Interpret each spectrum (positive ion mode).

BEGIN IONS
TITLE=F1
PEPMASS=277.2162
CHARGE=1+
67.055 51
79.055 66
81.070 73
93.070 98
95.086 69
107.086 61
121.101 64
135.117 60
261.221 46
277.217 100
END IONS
The ion is C18H29O2+. Confidence 1.00. RT 9.2 min. CE 40.
Assigned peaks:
67.055 C5H7+
79.055 C6H7+
81.070 C6H9+
93.070 C7H9+
95.086 C7H11+
107.086 C8H11+
121.101 C9H13+
135.117 C10H15+
277.217 C18H29O2+ (precursor)

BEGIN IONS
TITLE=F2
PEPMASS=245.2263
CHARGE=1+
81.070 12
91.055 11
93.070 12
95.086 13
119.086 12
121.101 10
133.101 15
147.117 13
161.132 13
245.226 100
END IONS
The ion is C18H29+. Confidence 1.00. RT 9.2 min. CE 40.
Assigned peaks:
81.070 C6H9+
91.055 C7H7+
93.070 C7H9+
95.086 C7H11+
119.086 C9H11+
121.101 C9H13+
133.101 C10H13+
147.117 C11H15+
161.132 C12H17+
245.226 C18H29+ (precursor)

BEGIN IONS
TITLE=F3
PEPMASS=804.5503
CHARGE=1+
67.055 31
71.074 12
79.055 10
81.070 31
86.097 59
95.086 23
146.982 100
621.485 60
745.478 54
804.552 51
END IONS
The ion is C44H80NNaO8P+. Likely class: Glycerophospholipids. Confidence 1.00. RT 9.2 min. CE 40.
Assigned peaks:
67.055 C5H7+
79.055 C6H7+
81.070 C6H9+
86.097 C5H12N+
95.086 C7H11+
146.982 C2H5NaO4P+
745.478 C41H71NaO8P+
804.552 C44H80NNaO8P+ (precursor)

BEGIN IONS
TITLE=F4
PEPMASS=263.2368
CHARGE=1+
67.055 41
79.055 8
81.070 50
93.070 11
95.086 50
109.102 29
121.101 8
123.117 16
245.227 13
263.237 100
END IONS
The ion is C18H31O+. Likely class: Fatty Acyls. Confidence 1.00. RT 9.2 min. CE 40.
Assigned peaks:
67.055 C5H7+
79.055 C6H7+
81.070 C6H9+
93.070 C7H9+
95.086 C7H11+
109.102 C8H13+
121.101 C9H13+
123.117 C9H15+
245.227 C18H29+
263.237 C18H31O+ (precursor)

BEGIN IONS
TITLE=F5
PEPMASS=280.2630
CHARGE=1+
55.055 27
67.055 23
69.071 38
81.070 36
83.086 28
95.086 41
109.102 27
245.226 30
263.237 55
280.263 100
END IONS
The ion is C18H34NO+. Confidence 1.00. RT 9.2 min. CE 40.
Assigned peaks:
55.055 C4H7+
67.055 C5H7+
69.071 C5H9+
81.070 C6H9+
83.086 C6H11+
95.086 C7H11+
109.102 C8H13+
245.226 C18H29+
263.237 C18H31O+
280.263 C18H34NO+ (precursor)

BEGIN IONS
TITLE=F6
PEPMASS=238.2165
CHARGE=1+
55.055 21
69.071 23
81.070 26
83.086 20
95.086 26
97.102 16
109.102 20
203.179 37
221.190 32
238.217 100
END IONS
The ion is C15H28NO+. Confidence 0.97. RT 9.2 min. CE 40.
Assigned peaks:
55.055 C4H7+
69.071 C5H9+
81.070 C6H9+
83.086 C6H11+
95.086 C7H11+
97.102 C7H13+
109.102 C8H13+
203.179 C15H23+
221.190 C15H25O+
238.217 C15H28NO+ (precursor)

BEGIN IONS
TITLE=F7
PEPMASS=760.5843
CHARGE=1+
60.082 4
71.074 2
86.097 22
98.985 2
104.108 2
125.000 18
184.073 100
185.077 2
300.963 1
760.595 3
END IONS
Fragments are those of a phosphatidylcholine. Mass fits PC 34:1, C42H82NO8P, as [M+H]+. Only the total of carbons and double bonds is known. RT 9.2 min. CE 40.
Assigned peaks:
86.097 C5H12N+
125.000 C2H6O4P+
184.073 C5H15NO4P+
760.595 C42H83NO8P+ (precursor)

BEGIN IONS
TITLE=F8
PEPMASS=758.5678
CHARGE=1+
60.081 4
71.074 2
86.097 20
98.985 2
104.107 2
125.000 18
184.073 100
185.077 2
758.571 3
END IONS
phosphatidylcholine; PC 34:2; C42H80NO8P; [M+H]+. Only the total of carbons and double bonds is known. RT 9.2 min. CE 40.
Assigned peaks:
86.097 C5H12N+
125.000 C2H6O4P+
184.073 C5H15NO4P+
758.571 C42H81NO8P+ (precursor)

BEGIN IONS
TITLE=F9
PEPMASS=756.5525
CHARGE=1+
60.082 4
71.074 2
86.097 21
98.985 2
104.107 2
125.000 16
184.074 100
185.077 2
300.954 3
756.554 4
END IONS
Level 3: PC 34:3 | C42H78NO8P | [M+H]+. Only the total of carbons and double bonds is known. RT 9.3 min. CE 40.
Assigned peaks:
86.097 C5H12N+
125.000 C2H6O4P+
184.074 C5H15NO4P+
756.554 C42H79NO8P+ (precursor)

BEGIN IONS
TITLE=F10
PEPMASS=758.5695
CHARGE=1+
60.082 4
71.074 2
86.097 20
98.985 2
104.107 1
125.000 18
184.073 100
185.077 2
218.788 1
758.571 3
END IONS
Level 3: PC 34:2 | C42H80NO8P | [M+H]+. Sum composition; the individual chains are not resolved. RT 9.3 min. CE 40.
Assigned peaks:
86.097 C5H12N+
125.000 C2H6O4P+
184.073 C5H15NO4P+
758.571 C42H81NO8P+ (precursor)

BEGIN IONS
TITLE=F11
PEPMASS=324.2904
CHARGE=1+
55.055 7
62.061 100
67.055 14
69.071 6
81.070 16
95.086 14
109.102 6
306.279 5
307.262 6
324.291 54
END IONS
Lipid NAE 18:2 (C20H37NO2, [M+H]+); chains and positions are not fixed. Confidence 0.98. RT 9.3 min. CE 40.
Assigned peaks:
55.055 C4H7+
62.061 C2H8NO+
67.055 C5H7+
69.071 C5H9+
81.070 C6H9+
95.086 C7H11+
109.102 C8H13+
306.279 C20H36NO+
324.291 C20H38NO2+ (precursor)

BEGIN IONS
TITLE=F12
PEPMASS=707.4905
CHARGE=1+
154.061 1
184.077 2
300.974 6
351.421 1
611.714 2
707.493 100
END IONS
Not annotated. RT 9.3 min. CE 40.

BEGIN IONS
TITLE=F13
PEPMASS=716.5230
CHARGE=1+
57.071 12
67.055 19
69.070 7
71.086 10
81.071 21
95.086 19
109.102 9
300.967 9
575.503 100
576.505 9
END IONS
Lipid: PE 34:2 (C39H74NO8P, [M+H]+). RT 9.3 min. CE 40.
Assigned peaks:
57.071 C4H9+
67.055 C5H7+
69.070 C5H9+
71.086 C5H11+
81.071 C6H9+
95.086 C7H11+
109.102 C8H13+
575.503 C37H67O4+

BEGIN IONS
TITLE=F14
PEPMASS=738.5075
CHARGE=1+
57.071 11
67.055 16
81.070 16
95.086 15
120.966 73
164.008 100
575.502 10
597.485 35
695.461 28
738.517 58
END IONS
Fragments are those of a phosphatidylethanolamine. Mass fits PE 36:5, C41H72NO8P, as [M+H]+. Only the total of carbons and double bonds is known. RT 9.3 min. CE 40.
Assigned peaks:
57.071 C4H9+
67.055 C5H7+
81.070 C6H9+
95.086 C7H11+
738.517 C41H73NO8P+ (precursor)

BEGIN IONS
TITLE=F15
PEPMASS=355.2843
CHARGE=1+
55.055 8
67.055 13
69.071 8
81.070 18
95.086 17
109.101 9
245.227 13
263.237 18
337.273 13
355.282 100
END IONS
Level 3: C21H38O4 | [M+H]+ | MG 18:2 or isomer. RT 9.3 min. CE 40.
Assigned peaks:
81.070 C6H9+
95.086 C7H11+
109.101 C8H13+
245.227 C18H29+
263.237 C18H31O+
337.273 C21H37O3+
355.282 C21H39O4+ (precursor)

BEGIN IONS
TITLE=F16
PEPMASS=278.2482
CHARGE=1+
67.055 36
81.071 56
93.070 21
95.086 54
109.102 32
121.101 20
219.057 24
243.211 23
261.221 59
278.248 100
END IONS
The ion is C18H32NO+. Confidence 0.96. RT 9.3 min. CE 40.
Assigned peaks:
67.055 C5H7+
81.071 C6H9+
93.070 C7H9+
95.086 C7H11+
109.102 C8H13+
121.101 C9H13+
243.211 C18H27+
261.221 C18H29O+
278.248 C18H32NO+ (precursor)

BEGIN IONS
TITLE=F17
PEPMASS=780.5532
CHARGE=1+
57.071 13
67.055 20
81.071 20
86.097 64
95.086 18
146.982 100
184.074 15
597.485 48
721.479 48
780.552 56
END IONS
C42H80NNaO8P+; most likely C42H80NO8P as [M+Na]+. No structure assigned. Confidence 0.90. RT 9.3 min. CE 40.
Assigned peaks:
57.071 C4H9+
67.055 C5H7+
81.071 C6H9+
86.097 C5H12N+
95.086 C7H11+
146.982 C2H5NaO4P+
721.479 C39H71NaO8P+
780.552 C42H80NNaO8P+ (precursor)

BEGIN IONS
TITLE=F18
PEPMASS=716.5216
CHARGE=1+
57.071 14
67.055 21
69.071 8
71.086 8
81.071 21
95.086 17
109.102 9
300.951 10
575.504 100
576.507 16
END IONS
The ion is C39H75NO8P+. Confidence 1.00. RT 9.3 min. CE 40.
Assigned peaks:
57.071 C4H9+
67.055 C5H7+
69.071 C5H9+
71.086 C5H11+
81.071 C6H9+
95.086 C7H11+
109.102 C8H13+
575.504 C37H67O4+

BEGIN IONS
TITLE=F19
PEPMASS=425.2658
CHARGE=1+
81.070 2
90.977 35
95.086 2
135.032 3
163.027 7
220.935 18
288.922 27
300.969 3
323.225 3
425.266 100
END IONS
No confident match or formula. RT 9.3 min. CE 40.

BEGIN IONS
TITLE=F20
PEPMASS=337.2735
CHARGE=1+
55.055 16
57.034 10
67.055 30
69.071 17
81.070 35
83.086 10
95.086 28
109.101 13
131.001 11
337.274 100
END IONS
The ion is C21H37O3+. Confidence 1.00. RT 9.3 min. CE 40.
Assigned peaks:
55.055 C4H7+
57.034 C3H5O+
67.055 C5H7+
69.071 C5H9+
81.070 C6H9+
83.086 C6H11+
95.086 C7H11+
109.101 C8H13+
337.274 C21H37O3+ (precursor)

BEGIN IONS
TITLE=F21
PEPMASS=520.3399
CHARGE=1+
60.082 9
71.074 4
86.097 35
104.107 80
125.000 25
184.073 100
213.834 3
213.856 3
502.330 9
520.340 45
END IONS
Fragments are those of a lysophosphatidylcholine. Mass fits LPC 18:2, C26H50NO7P, as [M+H]+. Double-bond position and branching are not determined. RT 9.3 min. CE 40.
Assigned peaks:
60.082 C3H10N+
86.097 C5H12N+
104.107 C5H14NO+
125.000 C2H6O4P+
184.073 C5H15NO4P+
502.330 C26H49NO6P+
520.340 C26H51NO7P+ (precursor)

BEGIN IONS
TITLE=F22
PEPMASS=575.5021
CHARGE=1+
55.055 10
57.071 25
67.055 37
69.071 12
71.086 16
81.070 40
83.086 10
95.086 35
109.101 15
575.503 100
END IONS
The ion is C37H67O4+. Confidence 1.00. RT 9.4 min. CE 40.
Assigned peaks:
55.055 C4H7+
57.071 C4H9+
67.055 C5H7+
69.071 C5H9+
71.086 C5H11+
81.070 C6H9+
83.086 C6H11+
95.086 C7H11+
109.101 C8H13+
575.503 C37H67O4+ (precursor)

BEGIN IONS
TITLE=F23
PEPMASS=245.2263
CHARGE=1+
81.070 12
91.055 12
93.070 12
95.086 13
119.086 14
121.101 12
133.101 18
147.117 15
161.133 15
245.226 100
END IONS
The ion is C18H29+. Confidence 1.00. RT 9.4 min. CE 40.
Assigned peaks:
81.070 C6H9+
91.055 C7H7+
93.070 C7H9+
95.086 C7H11+
119.086 C9H11+
121.101 C9H13+
133.101 C10H13+
147.117 C11H15+
161.133 C12H17+
245.226 C18H29+ (precursor)

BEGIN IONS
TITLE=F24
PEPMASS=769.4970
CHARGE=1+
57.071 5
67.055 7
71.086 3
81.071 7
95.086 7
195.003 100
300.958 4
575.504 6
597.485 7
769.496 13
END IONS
C40H75NaO10P+; most likely C40H75O10P as [M+Na]+. No structure assigned. Confidence 0.96. RT 9.4 min. CE 40.
Assigned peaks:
57.071 C4H9+
67.055 C5H7+
81.071 C6H9+
95.086 C7H11+
195.003 C3H9NaO6P+
769.496 C40H75NaO10P+ (precursor)

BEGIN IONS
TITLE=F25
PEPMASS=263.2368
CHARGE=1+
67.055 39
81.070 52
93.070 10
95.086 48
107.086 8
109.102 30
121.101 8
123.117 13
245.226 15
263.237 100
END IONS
The ion is C18H31O+. Confidence 1.00. RT 9.4 min. CE 40.
Assigned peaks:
67.055 C5H7+
81.070 C6H9+
93.070 C7H9+
95.086 C7H11+
107.086 C8H11+
109.102 C8H13+
121.101 C9H13+
123.117 C9H15+
245.226 C18H29+
263.237 C18H31O+ (precursor)

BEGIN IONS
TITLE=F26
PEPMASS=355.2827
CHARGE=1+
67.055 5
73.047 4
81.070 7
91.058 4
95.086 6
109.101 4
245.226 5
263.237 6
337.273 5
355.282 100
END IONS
Level 3: C21H38O4 | [M+H]+ | MG 18:2 or isomer. Double-bond position and branching are not determined. RT 9.4 min. CE 40.
Assigned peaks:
81.070 C6H9+
95.086 C7H11+
109.101 C8H13+
245.226 C18H29+
263.237 C18H31O+
355.282 C21H39O4+ (precursor)

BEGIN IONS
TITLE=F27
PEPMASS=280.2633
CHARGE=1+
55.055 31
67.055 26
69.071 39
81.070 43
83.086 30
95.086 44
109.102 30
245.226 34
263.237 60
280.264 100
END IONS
The ion is C18H34NO+. Likely class: Fatty Acyls. Confidence 1.00. RT 9.4 min. CE 40.
Assigned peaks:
55.055 C4H7+
67.055 C5H7+
69.071 C5H9+
81.070 C6H9+
83.086 C6H11+
95.086 C7H11+
109.102 C8H13+
245.226 C18H29+
263.237 C18H31O+
280.264 C18H34NO+ (precursor)

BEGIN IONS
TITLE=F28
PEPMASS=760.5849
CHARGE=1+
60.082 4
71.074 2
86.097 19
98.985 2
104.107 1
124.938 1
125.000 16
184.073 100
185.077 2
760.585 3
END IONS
Lipid: PC 34:1 (C42H82NO8P, [M+H]+). Sum composition; the individual chains are not resolved. RT 9.4 min. CE 40.
Assigned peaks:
86.097 C5H12N+
125.000 C2H6O4P+
184.073 C5H15NO4P+
760.585 C42H83NO8P+ (precursor)

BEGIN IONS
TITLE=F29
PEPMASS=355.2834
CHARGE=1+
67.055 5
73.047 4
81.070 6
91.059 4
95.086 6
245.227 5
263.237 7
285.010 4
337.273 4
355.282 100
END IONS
C21H38O4, [M+H]+: MG 18:2 or an isomer (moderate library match). RT 9.4 min. CE 40.
Assigned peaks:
81.070 C6H9+
95.086 C7H11+
245.227 C18H29+
263.237 C18H31O+
355.282 C21H39O4+ (precursor)

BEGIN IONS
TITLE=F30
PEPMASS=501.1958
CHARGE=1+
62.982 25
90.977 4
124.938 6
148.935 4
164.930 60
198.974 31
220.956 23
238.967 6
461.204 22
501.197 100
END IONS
Unassigned. RT 9.4 min. CE 40.

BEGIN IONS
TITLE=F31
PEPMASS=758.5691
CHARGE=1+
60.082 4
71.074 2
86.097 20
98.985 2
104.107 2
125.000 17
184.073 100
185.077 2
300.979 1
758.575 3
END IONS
[M+H]+ of PC 34:2, C42H80NO8P (rule-based lipid annotation). Sum composition; the individual chains are not resolved. RT 9.5 min. CE 40.
Assigned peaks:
86.097 C5H12N+
125.000 C2H6O4P+
184.073 C5H15NO4P+
758.575 C42H81NO8P+ (precursor)

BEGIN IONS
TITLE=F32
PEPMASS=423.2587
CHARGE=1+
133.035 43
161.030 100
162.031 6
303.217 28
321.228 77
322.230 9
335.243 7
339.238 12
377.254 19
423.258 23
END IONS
No annotation. RT 9.5 min. CE 40.

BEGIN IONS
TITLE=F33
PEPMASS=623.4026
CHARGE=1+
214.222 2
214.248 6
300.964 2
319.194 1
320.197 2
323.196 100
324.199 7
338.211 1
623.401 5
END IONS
Unassigned. RT 9.5 min. CE 40.

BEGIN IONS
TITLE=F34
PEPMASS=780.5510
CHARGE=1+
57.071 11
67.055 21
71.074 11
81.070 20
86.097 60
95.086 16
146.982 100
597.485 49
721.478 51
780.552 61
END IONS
C42H80NNaO8P+; most likely C42H80NO8P as [M+Na]+. No structure assigned. Confidence 0.90. RT 9.5 min. CE 40.
Assigned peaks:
57.071 C4H9+
67.055 C5H7+
81.070 C6H9+
86.097 C5H12N+
95.086 C7H11+
146.982 C2H5NaO4P+
721.478 C39H71NaO8P+
780.552 C42H80NNaO8P+ (precursor)

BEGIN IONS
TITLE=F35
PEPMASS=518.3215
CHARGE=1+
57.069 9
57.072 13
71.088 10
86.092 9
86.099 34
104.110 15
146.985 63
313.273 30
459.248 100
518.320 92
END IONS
No confident match or formula. RT 9.5 min. CE 40.

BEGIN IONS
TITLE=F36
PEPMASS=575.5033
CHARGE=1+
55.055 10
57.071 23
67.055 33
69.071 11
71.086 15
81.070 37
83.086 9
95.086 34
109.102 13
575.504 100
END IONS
The ion is C37H67O4+. Likely class: Glycerolipids. Confidence 1.00. RT 9.5 min. CE 40.
Assigned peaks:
55.055 C4H7+
57.071 C4H9+
67.055 C5H7+
69.071 C5H9+
71.086 C5H11+
81.070 C6H9+
83.086 C6H11+
95.086 C7H11+
109.102 C8H13+
575.504 C37H67O4+ (precursor)

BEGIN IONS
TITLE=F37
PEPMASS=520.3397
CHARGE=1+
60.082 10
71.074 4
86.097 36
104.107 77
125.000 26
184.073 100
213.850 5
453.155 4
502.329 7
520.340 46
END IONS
Lipid: LPC 18:2 (C26H50NO7P, [M+H]+). Double-bond position and branching are not determined. RT 9.5 min. CE 40.
Assigned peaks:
60.082 C3H10N+
86.097 C5H12N+
104.107 C5H14NO+
125.000 C2H6O4P+
184.073 C5H15NO4P+
502.329 C26H49NO6P+
520.340 C26H51NO7P+ (precursor)

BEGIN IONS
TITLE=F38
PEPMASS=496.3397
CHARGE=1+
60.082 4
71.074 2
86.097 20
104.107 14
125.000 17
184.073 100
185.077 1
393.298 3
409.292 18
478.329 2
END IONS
Fragments are those of a lysophosphatidylcholine. Mass fits LPC 16:0, C24H50NO7P, as [M+H]+. The spectrum gives chain length, not branching or attachment site. RT 9.5 min. CE 40.
Assigned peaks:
60.082 C3H10N+
86.097 C5H12N+
104.107 C5H14NO+
125.000 C2H6O4P+
184.073 C5H15NO4P+

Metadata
Sample origin: Triticum aestivum
Instrument: Thermo Q Exactive HF-X Orbitrap
Sample: material: grain; extract: 80% methanol; strain: Zhoumai 22; method: positive polarity, C18; cultivar: ZM22; chromatography: Reversed phase; Thermo Hypersil GOLD C18 (100 x 2.1mm, 1.9um)
Data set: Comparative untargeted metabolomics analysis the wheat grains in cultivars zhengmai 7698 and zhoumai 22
